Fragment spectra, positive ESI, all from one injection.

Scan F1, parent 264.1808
(84.0810 19) [C5H10N+ loss of C7H16O5]
(98.0966 29) [C6H12N+ loss of C6H14O5]
(107.0857 10) [C8H11+ loss of C4H15NO5]
(112.0758 11) [C6H10NO+ loss of C6H16O4]
(113.0838 19)
(142.1230 11) [C8H16NO+ loss of C4H10O4]
(144.1026 17) [C7H14NO2+ loss of C5H12O3]
(156.0660 11)
(156.1387 37) [C9H18NO+ loss of C3H8O4]
(174.1489 45) [C9H20NO2+ loss of C3H6O3]
(202.1437 29) [C10H20NO3+ loss of C2H6O2]
(246.1130 15)
(246.1706 46) [C12H24NO4+ loss of H2O]
(264.1819 100) [precursor]
Annotation?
Composition C12H26NO5+; not identified further. RT 73 s.

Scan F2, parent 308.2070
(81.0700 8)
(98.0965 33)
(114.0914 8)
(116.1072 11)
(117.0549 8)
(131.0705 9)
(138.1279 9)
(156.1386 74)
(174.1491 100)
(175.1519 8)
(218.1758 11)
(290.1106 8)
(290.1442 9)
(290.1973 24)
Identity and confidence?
Unassigned. RT 78 s.

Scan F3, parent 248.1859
(112.0758 10) [C6H10NO+ loss of C6H16O3]
(154.1228 36) [C9H16NO+ loss of C3H10O3]
(216.1598 100) [C11H22NO3+ loss of CH4O]
(248.1861 10) [precursor]
Identity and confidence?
Best ion formula, uncertain: C12H26NO4+. RT 79 s.

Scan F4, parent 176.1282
(98.0965 51) [C6H12N+ loss of C2H6O3]
(100.0757 2)
(101.0598 7) [C5H9O2+ loss of C3H9NO]
(116.1071 78) [C6H14NO+ loss of C2H4O2]
(125.0027 2)
(130.0650 2)
(134.1177 35) [C6H16NO2+ loss of C2H2O]
(140.1069 5) [C8H14NO+ loss of 2 H2O]
(141.0547 2)
(158.1178 100) [C8H16NO2+ loss of H2O]
(176.1284 6) [precursor]
Best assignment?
C8H18NO3+; most likely C8H17NO3 as [M+H]+. No structure assigned. RT 83 s.
Possible structures for C8H17NO3 [M+H]+ (probability): 12% N,N-bis(2-hydroxypropyl)acetamide, CC(=O)N(CC(C)O)CC(C)O; 88% not listed

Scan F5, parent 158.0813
(76.0760 88) [C3H10NO+ loss of C4H2O2]
(83.0857 25) [C6H11+ loss of CHNO3]
(84.0809 7) [C5H10N+ loss of C2H2O3]
(97.0077 7)
(98.0965 5)
(102.0914 5) [C5H12NO+ loss of C2O2]
(106.9921 11)
(112.0758 46) [C6H10NO+ loss of CH2O2]
(114.0552 3)
(116.1071 5)
(125.0027 14)
(130.0863 3)
(140.0706 3)
(158.0814 100) [precursor]
Annotation?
Composition C7H12NO3+; not identified further. RT 84 s.

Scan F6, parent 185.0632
(81.0701 15) [C6H9+ loss of C3H4O2S]
(85.0650 12) [C5H9O+ loss of C4H4OS]
(93.0699 8) [C7H9+ loss of C2H4O2S]
(95.0856 78) [C7H11+ loss of C2H2O2S]
(107.0857 15) [C8H11+ loss of CH2O2S]
(109.0649 10) [C7H9O+ loss of C2H4OS]
(121.1012 8) [C9H13+ loss of O2S]
(123.0805 62) [C8H11O+ loss of CH2OS]
(125.0599 15) [C7H9O2+ loss of C2H4S]
(125.0962 10) [C8H13O+ loss of COS]
(149.0963 9)
(167.1068 17)
(170.0398 65) [C8H10O2S+•]
(185.0632 100) [precursor]
Best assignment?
Composition C9H13O2S+; not identified further. RT 84 s.

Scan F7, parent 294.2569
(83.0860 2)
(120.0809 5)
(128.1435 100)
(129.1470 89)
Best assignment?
No confident match or formula. RT 91 s.

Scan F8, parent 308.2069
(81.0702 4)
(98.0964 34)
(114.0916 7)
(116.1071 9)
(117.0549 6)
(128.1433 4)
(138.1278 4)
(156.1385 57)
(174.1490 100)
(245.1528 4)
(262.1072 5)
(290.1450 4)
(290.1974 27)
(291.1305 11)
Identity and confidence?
Not annotated. RT 97 s.

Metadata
Source given for the study: environmental samples
Mass spectrometer: Q Exactive
Study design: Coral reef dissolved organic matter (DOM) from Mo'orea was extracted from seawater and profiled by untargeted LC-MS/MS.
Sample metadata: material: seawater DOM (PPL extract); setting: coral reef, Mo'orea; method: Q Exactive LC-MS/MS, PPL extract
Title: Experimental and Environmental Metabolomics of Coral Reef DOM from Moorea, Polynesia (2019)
